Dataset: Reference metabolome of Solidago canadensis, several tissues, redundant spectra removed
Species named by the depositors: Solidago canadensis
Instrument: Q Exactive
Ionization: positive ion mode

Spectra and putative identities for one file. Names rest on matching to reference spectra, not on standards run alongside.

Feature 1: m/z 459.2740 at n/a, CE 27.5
strong (>30%): 147.0440 [C9H7O2+]
medium (5-30%): 119.0493 [C8H7O+] 91.0547 [C7H7+] 127.0391 [C6H7O3+]
weak (<5%): 109.0286 81.0705 81.0340 107.0858 119.0858 93.0703 105.0703 459.2781 [precursor] 95.0859
Best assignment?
The ion is C27H39O6+. Estimated probability 0.98.

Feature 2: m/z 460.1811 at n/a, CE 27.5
strong (>30%): 195.1017 [C11H15O3+] 85.0290 [C4H5O2+] 127.0391 [C6H7O3+] 163.0754 [C10H11O2+] 107.0495 [C7H7O+]
medium (5-30%): 109.0288 [C6H5O2+] 81.0342 [C5H5O+] 97.0289 [C5H5O2+] 69.0343 [C4H5O+] 87.0083 [C3H3O3+] 105.0187 [C3H5O4+] 145.0495 [C6H9O4+] 159.0290 [C6H7O5+] 167.0703 [C9H11O3+] 99.0446 [C5H7O2+] 231.0495 [C9H11O7+] 135.0802 [C9H11O+] 55.0187 [C3H3O+] 53.0395 [C4H5+] 108.0449 73.0291 [C3H5O2+] 248.0769 [C9H14NO7+]
What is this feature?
Likely formula C20H26O11 ([M+NH4]+, ion C20H30NO11+). Estimated probability 0.99.
Ranked candidates for C20H26O11 [M+NH4]+: 0.11 C=CCc1cc(OC)c(OC2OC(COC(=O)CC(=O)O)C(O)C(O)C2O)c(OC)c1 (in silico) | 0.89 none of these

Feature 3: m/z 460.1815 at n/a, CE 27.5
strong (>30%): 195.1017 [C11H15O3+] 85.0291 [C4H5O2+] 127.0391 [C6H7O3+]
medium (5-30%): 109.0288 [C6H5O2+] 97.0289 [C5H5O2+] 105.0186 [C3H5O4+] 87.0083 [C3H3O3+] 145.0496 [C6H9O4+] 69.0343 [C4H5O+] 154.0625 [C8H10O3+•] 81.0342 [C5H5O+] 163.0754 [C10H11O2+] 159.0289 [C6H7O5+] 231.0499 [C9H11O7+] 99.0445 [C5H7O2+] 108.0448 248.0766 [C9H14NO7+] 55.0187 [C3H3O+] 107.0495 [C7H7O+] 73.0292 [C3H5O2+] 53.0395 [C4H5+] 135.0804 [C9H11O+]
Which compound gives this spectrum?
Likely formula C20H26O11 ([M+NH4]+, ion C20H30NO11+). Estimated probability 1.00.
Ranked candidates for C20H26O11 [M+NH4]+: 0.11 C=CCc1cc(OC)c(OC2OC(COC(=O)CC(=O)O)C(O)C(O)C2O)c(OC)c1 (in silico) | 0.89 none of these

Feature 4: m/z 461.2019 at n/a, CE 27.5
strong (>30%): 193.1225 [C12H17O2+] 119.0858 [C9H11+] 147.1169 [C11H15+] 267.1592 [C15H23O4+ (loss of C6H10O7)] 175.1118 [C12H15O+] 165.1276 [C11H17O+] 91.0548 [C7H7+] 105.0703 [C8H9+]
medium (5-30%): 85.0290 [C4H5O2+] 285.1700 [C15H25O5+ (loss of C6H8O6)] 137.0962 [C9H13O+] 141.0183 [C6H5O4+] 93.0705 [C7H9+] 135.0804 [C9H11O+] 79.0549 [C6H7+] 95.0132 [C5H3O2+] 86.0971 461.2001 [precursor] 81.0706 [C6H9+] 69.0343 [C4H5O+] 107.0860 [C8H11+] 95.0861 [C7H11+]
What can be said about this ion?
Formula C21H32O11 ([M+H]+), rings plus double bonds: 6. No structure assigned.

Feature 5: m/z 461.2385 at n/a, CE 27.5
strong (>30%): 177.1639 [C13H21+] 213.1852 [C13H25O2+] 121.1015 [C9H13+]
medium (5-30%): 107.0860 [C8H11+] 95.0861 [C7H11+] 195.1746 [C13H23O+] 99.0810 [C6H11O+] 81.0707 [C6H9+] 69.0706 [C5H9+] 85.0292 [C4H5O2+] 93.0703 [C7H9+] 55.0552 [C4H7+] 135.1169 [C10H15+] 86.0971 69.0343 [C4H5O+] 97.0289 [C5H5O2+] 83.0863 [C6H11+] 109.1018 [C8H13+] 167.1072 [C10H15O2+] 127.0392 [C6H7O3+] 111.0810 [C7H11O+] 105.0186 [C3H5O4+]
What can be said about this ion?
The ion is C22H37O10+. Estimated probability 1.00.

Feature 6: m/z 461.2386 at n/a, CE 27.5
strong (>30%): 177.1640 [C13H21+] 213.1850 [C13H25O2+] 121.1015 [C9H13+]
medium (5-30%): 95.0861 [C7H11+] 107.0860 [C8H11+] 99.0810 [C6H11O+] 195.1747 [C13H23O+] 81.0706 [C6H9+] 93.0704 [C7H9+] 69.0707 [C5H9+] 85.0291 [C4H5O2+] 111.0807 [C7H11O+] 135.1169 [C10H15+] 109.1017 [C8H13+] 55.0551 [C4H7+] 125.0964 [C8H13O+] 83.0863 [C6H11+] 137.1323 [C10H17+] 105.0189 [C3H5O4+] 69.0344 [C4H5O+] 127.0392 [C6H7O3+] 86.0974
Annotation?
The ion is C22H37O10+. Estimated probability 1.00.

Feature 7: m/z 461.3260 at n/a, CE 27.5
strong (>30%): 151.0753 [C9H11O2+] 191.1066 [C12H15O2+] 163.0390 [C9H7O3+] 205.1223 [C13H17O2+] 165.0911 [C10H13O2+] 177.0910 [C11H13O2+]
medium (5-30%): 81.0705 [C6H9+] 95.0860 [C7H11+] 135.0441 [C8H7O2+] 123.0806 [C8H11O+] 145.0285 [C9H5O2+] 461.3268 [precursor] 67.0550 [C5H7+] 135.0805 [C9H11O+] 93.0704 [C7H9+] 109.1016 [C8H13+] 117.0337 [C8H5O+] 163.1117 [C11H15O+] 176.0833 69.0706 [C5H9+] 89.0392 [C7H5+] 111.0443 [C6H7O2+]
Which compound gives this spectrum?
The ion is C28H45O5+. Estimated probability 0.99.

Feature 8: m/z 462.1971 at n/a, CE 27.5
strong (>30%): 150.0914 [C9H12NO+] 132.0809 [C9H10N+] 107.0495 [C7H7O+] 85.0291 [C4H5O2+] 120.0810 [C8H10N+]
medium (5-30%): 69.0343 [C4H5O+] 97.0290 [C5H5O2+] 91.0548 [C7H7+] 60.0452 [C2H6NO+] 133.0496 [C5H9O4+] 312.1451 [C15H22NO6+ (loss of C5H10O5)] 462.1986 [precursor] 115.0393 [C5H7O3+] 86.0970 [C5H12N+] 87.0448 [C4H7O2+] 261.0997 133.0646 [C9H9O+] 57.0344 [C3H5O+] 163.0390 [C9H7O3+] 105.0704 [C8H9+] 168.1023 [C9H14NO2+] 74.0608 [C3H8NO+]
What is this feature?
The ion is C20H32NO11+. Estimated probability 0.95.

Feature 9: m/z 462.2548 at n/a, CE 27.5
strong (>30%): 283.1752 [C12H27O7+ (loss of C6H13NO5)] 89.0604 [C4H9O2+] 133.0861 [C6H13O3+]
medium (5-30%): 177.1123 [C8H17O4+] 85.0291 [C4H5O2+]
weak (<5%): 265.1433 69.0342 107.0707 195.1234 87.0448 239.1490
Best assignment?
Likely formula C18H36O12 ([M+NH4]+, ion C18H40NO12+). Estimated probability 0.98.
Ranked candidates for C18H36O12 [M+NH4]+: 0.20 OCCOCCOCCOCCOCCOCCOC1OC(CO)C(O)C(O)C1O (in silico) | 0.80 none of these

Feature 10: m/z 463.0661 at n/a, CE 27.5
strong (>30%): 163.0390 [C9H7O3+] 273.0393 [C14H9O6+ (loss of C10H6O4)] 191.0339 [C10H7O4+]
medium (5-30%): 135.0441 [C8H7O2+] 145.0284 [C9H5O2+] 89.0391 [C7H5+] 301.0346 [C15H9O7+ (loss of C9H6O3)] 117.0337 [C8H5O+] 153.1273 227.0341 [C13H7O4+] 302.0420 303.0500 137.0235 [C7H5O3+]
weak (<5%): 133.0285 [C8H5O2+] 245.0448 [C13H9O5+] 255.0292 81.0706 105.0340 154.1310 79.0550 91.0548 135.1165
Identity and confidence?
The ion is best explained as C24H15O10+.

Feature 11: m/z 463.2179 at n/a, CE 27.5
strong (>30%): 269.1749 [C15H25O4+ (loss of C6H10O7)] 85.0655 [C5H9O+] 121.1015 [C9H13+] 177.1276 [C12H17O+] 93.0705 [C7H9+] 149.1326 [C11H17+]
medium (5-30%): 97.0654 [C6H9O+] 195.1381 [C12H19O2+] 107.0860 [C8H11+] 81.0706 [C6H9+] 159.1169 [C12H15+] 95.0861 [C7H11+] 119.0858 [C9H11+] 105.0703 [C8H9+] 79.0550 [C6H7+] 301.0706 141.0183 [C6H5O4+] 163.0391 [C9H7O3+] 91.0549 [C7H7+] 165.1278 [C11H17O+] 69.0707 [C5H9+] 445.2090 [C21H33O10+ (loss of H2O)]
Best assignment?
Ion formula probably C21H35O11+. Estimated probability 0.83.

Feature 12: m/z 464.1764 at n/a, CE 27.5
strong (>30%): 153.0547 [C8H9O3+] 73.0292 [C3H5O2+] 97.0289 [C5H5O2+] 121.0287 [C7H5O2+] 85.0291 [C4H5O2+] 115.0394 [C5H7O3+] 69.0343 [C4H5O+] 57.0344 [C3H5O+]
medium (5-30%): 133.0497 [C5H9O4+] 127.0392 [C6H7O3+] 145.0495 [C6H9O4+] 61.0293 [C2H5O2+] 241.0711 [C11H13O6+] 71.0417 223.0606 [C11H11O5+] 163.0607 [C6H11O5+] 71.0137 [C3H3O2+] 81.0341 [C5H5O+]
weak (<5%): 87.0445 [C4H7O2+] 76.0764 259.0815 [C11H15O7+] 109.0289 [C6H5O2+]
What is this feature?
[M+NH4]+, C19H26O12, COC(=O)c1ccccc1OC1OC(COC2OCC(O)C(O)C2O)C(O)C(O)C1O, Gaultherin [level 2] Isomers are not excluded.

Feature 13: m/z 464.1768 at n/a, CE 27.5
strong (>30%): 153.0547 [C8H9O3+] 85.0291 [C4H5O2+] 97.0290 [C5H5O2+] 73.0292 [C3H5O2+] 121.0287 [C7H5O2+] 145.0497 [C6H9O4+] 133.0497 [C5H9O4+] 127.0393 [C6H7O3+] 69.0343 [C4H5O+] 115.0393 [C5H7O3+]
medium (5-30%): 57.0344 [C3H5O+] 147.0442 [C9H7O2+] 61.0293 [C2H5O2+] 303.0500 163.0603 [C6H11O5+] 55.0188 [C3H3O+] 81.0345 [C5H5O+] 91.0547 [C7H7+] 95.0495 [C6H7O+] 119.0492 [C8H7O+] 109.0289 [C6H5O2+] 259.0806
What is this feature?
The ion is C19H30NO12+. Estimated probability 1.00.

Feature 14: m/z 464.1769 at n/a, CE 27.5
strong (>30%): 85.0291 [C4H5O2+] 133.0499 [C5H9O4+] 97.0290 [C5H5O2+] 115.0394 [C5H7O3+] 69.0344 [C4H5O+] 87.0448 [C4H7O2+] 177.0551 [C10H9O3+] 145.0496 [C6H9O4+] 150.0764 [C5H12NO4+]
medium (5-30%): 147.0441 [C9H7O2+] 127.0394 [C6H7O3+] 91.0548 [C7H7+] 131.0495 [C9H7O+] 141.0182 [C6H5O4+] 57.0344 [C3H5O+] 104.0534 86.0972 464.1831 383.1288 264.1012 145.0285 [C9H5O2+] 107.0496 [C7H7O+]
Which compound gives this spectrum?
The ion is C19H30NO12+. Estimated probability 1.00.

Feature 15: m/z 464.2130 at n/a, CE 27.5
strong (>30%): 181.1224 [C11H17O2+]
medium (5-30%): 111.0445 [C6H7O2+] 136.0620 125.0600 [C7H9O2+] 199.1330 [C11H19O3+] 163.1120 [C11H15O+] 135.1171 [C10H15+] 85.0290 [C4H5O2+] 107.0861 [C8H11+] 95.0861 [C7H11+] 127.0393 [C6H7O3+]
weak (<5%): 93.0705 [C7H9+] 135.0805 [C9H11O+] 145.1011 [C11H13+] 97.0290 [C5H5O2+] 55.0552 81.0705 57.0707 109.0287 81.0340 67.0549 105.0188
Which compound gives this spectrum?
Likely formula C20H30O11 ([M+NH4]+, ion C20H34NO11+). Estimated probability 0.93.

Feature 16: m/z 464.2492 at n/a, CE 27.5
strong (>30%): 93.0704 [C7H9+] 135.1169 [C10H15+] 133.0497 [C5H9O4+] 115.0393 [C5H7O3+] 107.0860 [C8H11+] 69.0343 [C4H5O+] 97.0290 [C5H5O2+] 85.0291 [C4H5O2+] 87.0447 [C4H7O2+] 303.0499
medium (5-30%): 79.0549 [C6H7+] 57.0344 [C3H5O+] 91.0547 [C7H7+] 150.0760 [C5H12NO4+] 191.0340 257.0444 127.0392 [C6H7O3+] 421.1829 145.0498 [C6H9O4+] 267.1596 [C15H23O4+ (loss of C6H15NO6)] 379.1732 177.1274 [C12H17O+]
Best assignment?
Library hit: CC1(C)C2CC=C(COC3OC(COC4OCC(O)(CO)C4O)C(O)C(O)C3O)C1C2; C21H34O10; [M+NH4]+. Stereochemistry is not determined.

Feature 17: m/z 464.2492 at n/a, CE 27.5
strong (>30%): 93.0705 [C7H9+] 133.0498 [C5H9O4+] 115.0394 [C5H7O3+] 69.0344 [C4H5O+] 85.0291 [C4H5O2+] 97.0290 [C5H5O2+] 135.1170 [C10H15+] 87.0447 [C4H7O2+]
medium (5-30%): 303.0500 107.0860 [C8H11+] 79.0549 [C6H7+] 91.0549 [C7H7+] 57.0344 [C3H5O+] 150.0766 [C5H12NO4+] 145.0497 [C6H9O4+] 127.0393 [C6H7O3+] 95.0496 [C6H7O+] 257.0445 105.0700 [C8H9+] 191.0343 133.1013 [C10H13+] 295.1020
What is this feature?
[M+NH4]+ of C21H34O10; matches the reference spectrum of CC1(C)C2CC=C(COC3OC(COC4OCC(O)(CO)C4O)C(O)C(O)C3O)C1C2. No standard was run, so an isomer is possible.

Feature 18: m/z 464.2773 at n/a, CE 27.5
strong (>30%): 113.0002 [CH6O4P+] 169.0263 [C4H10O5P+] 335.2577 [C21H35O3+ (loss of CH8NO4P)] 81.0705 [C6H9+] 67.0550 [C5H7+]
medium (5-30%): 79.0551 [C6H7+] 95.0862 [C7H11+] 93.0704 [C7H9+] 311.2585 [C19H35O3+ (loss of C3H8NO4P)] 261.2213 [C18H29O+] 69.0707 [C5H9+] 55.0550 [C4H7+] 121.1013 [C9H13+] 107.0858 [C8H11+] 91.0547 [C7H7+] 155.0102 [C3H8O5P+] 109.1015 [C8H13+] 105.0705 [C8H9+] 98.9846 [H4O4P+] 119.0860 [C9H11+] 187.0383 243.2106 [C18H27+]
Which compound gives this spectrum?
Likely formula C22H39O7P ([M+NH4]+, ion C22H43NO7P+). Class: Glycerophospholipids. Estimated probability 0.94.
Ranked candidates for C22H39O7P [M+NH4]+: 0.16 CCC=CCC=CCC=CCCCCCCCC(=O)OCC(O)COP(=O)(O)OC (in silico) | 0.03 CCC=CCC=CCC=CCCCCCCCC(=O)OC(CO)COP(=O)(O)OC (in silico) | 0.81 none of these

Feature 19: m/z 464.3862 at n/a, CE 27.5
strong (>30%): 464.3865 [precursor] 86.0970 [C5H12N+] 125.0000 [C2H6O4P+]
medium (5-30%): 184.0733 [C5H15NO4P+] 60.0816 [C3H10N+] 71.0737 98.9846 [H4O4P+]
weak (<5%): 104.1073 56.0502 57.0706 143.0106
Best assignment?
The ion is C25H55NO4P+. Estimated probability 1.00.

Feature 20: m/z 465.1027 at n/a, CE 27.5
strong (>30%): 303.0499 [C15H11O7+ (loss of C6H10O5)]
medium (5-30%): 85.0291 [C4H5O2+]
weak (<5%): 229.0499 [C13H9O4+] 153.0184 [C7H5O4+] 97.0290 [C5H5O2+] 304.0536 69.0343 [C4H5O+] 137.0233 [C7H5O3+] 257.0442 [C14H9O5+]
Best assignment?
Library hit: Hyperoside; C21H20O12; [M+H]+; O=c1c(OC2OC(CO)C(O)C(O)C2O)c(-c2ccc(O)c(O)c2)oc2cc(O)cc(O)c12. Could also be Isoquercitroside (O=c1c(OC2OC(C(O)CO)C(O)C2O)c(-c2ccc(O)c(O)c2)oc2cc(O)cc(O)c12).
